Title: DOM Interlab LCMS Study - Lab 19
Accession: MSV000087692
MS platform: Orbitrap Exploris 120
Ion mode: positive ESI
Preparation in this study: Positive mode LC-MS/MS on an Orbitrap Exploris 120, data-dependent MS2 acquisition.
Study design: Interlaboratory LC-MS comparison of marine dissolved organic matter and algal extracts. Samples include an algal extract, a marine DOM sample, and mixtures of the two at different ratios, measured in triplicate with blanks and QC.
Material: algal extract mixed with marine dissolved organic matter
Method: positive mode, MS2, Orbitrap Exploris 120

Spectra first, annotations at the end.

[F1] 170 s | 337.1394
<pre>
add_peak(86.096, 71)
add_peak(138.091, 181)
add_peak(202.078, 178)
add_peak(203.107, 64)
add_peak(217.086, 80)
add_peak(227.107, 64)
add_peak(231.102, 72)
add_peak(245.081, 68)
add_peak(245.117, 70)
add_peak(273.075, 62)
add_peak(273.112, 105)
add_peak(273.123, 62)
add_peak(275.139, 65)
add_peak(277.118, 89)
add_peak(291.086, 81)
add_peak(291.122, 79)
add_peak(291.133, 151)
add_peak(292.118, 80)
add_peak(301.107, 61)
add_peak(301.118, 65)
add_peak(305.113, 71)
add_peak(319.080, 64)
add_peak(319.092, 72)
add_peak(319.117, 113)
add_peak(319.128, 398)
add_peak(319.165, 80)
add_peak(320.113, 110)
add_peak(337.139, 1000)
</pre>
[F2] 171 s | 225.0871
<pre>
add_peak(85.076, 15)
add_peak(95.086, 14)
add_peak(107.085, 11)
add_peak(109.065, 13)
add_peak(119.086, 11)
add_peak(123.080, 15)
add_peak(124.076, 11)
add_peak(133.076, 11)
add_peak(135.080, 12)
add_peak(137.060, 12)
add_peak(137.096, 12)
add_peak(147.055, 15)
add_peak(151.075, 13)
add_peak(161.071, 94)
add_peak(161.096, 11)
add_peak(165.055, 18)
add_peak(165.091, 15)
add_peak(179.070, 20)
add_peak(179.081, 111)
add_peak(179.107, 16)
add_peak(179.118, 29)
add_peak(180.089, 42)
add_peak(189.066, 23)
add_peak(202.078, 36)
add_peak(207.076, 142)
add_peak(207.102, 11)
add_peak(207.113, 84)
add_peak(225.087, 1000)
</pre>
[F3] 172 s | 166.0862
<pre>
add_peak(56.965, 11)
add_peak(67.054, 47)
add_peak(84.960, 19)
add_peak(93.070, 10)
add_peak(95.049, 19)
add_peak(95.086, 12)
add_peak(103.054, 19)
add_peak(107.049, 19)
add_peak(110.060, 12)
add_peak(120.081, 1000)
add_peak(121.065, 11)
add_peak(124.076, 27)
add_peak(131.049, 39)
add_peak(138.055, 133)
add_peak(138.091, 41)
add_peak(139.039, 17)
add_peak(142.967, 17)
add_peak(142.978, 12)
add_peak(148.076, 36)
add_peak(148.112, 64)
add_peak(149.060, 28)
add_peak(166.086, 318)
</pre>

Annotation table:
F1 (337.1394): Best ion formula, uncertain: C16H21N2O6+.
Peak formulas, by exact mass: 86.096: C5H12N+ | 138.091: C8H12NO+ | 203.107: C13H15O2+ | 217.086: C13H13O3+ | 227.107: C15H15O2+ | 231.102: C14H15O3+ | 245.081: C14H13O4+ loss of C2H8N2O2 | 245.117: C15H17O3+ loss of CH4N2O3 | 273.075: C15H13O5+ loss of CH8N2O | 273.123: C15H17N2O3+ loss of CH2O2 + H2O | 275.139: C15H19N2O3+ loss of CH2O3 | 277.118: C14H17N2O4+ loss of C2H4O2 | 291.086: C15H15O6+ loss of CH6N2 | 291.133: C15H19N2O4+ loss of CH2O2 | 292.118: C15H18NO5+ loss of CH3NO | 301.118: C16H17N2O4+ loss of 2 H2O | 305.113: C15H17N2O5+ loss of CH4O | 319.128: C16H19N2O5+ loss of H2O | 320.113: C16H18NO6+ loss of NH3 | 337.139: C16H21N2O6+ precursor
F2 (225.0871): Best ion formula, uncertain: C10H13N2O4+.
Peak formulas, by exact mass: 85.076: C4H9N2+ | 95.086: C7H11+ | 107.085: C8H11+ | 109.065: C7H9O+ | 119.086: C9H11+ | 124.076: C7H10NO+ | 133.076: C8H9N2+ loss of C2H4O4 | 135.080: C9H11O+ loss of CH2N2O3 | 137.060: C8H9O2+ loss of C2H4N2O2 | 147.055: C8H7N2O+ loss of C2H6O3 | 151.075: C9H11O2+ loss of CH2N2O2 | 161.071: C9H9N2O+ loss of CH2O2 + H2O | 165.055: C9H9O3+ loss of CH4N2O | 179.081: C9H11N2O2+ loss of CH2O2 | 180.089: C9H12N2O2+• | 189.066: C10H9N2O2+ loss of 2 H2O | 207.076: C10H11N2O3+ loss of H2O | 225.087: C10H13N2O4+ precursor
F3 (166.0862): The ion is C9H12NO2+.
Peak formulas, by exact mass: 67.054: C5H7+ loss of C4H5NO2 | 120.081: C8H10N+ loss of CH2O2 | 138.055: C7H8NO2+ loss of C2H4 | 138.091: C8H12NO+ loss of CO | 166.086: C9H12NO2+ precursor
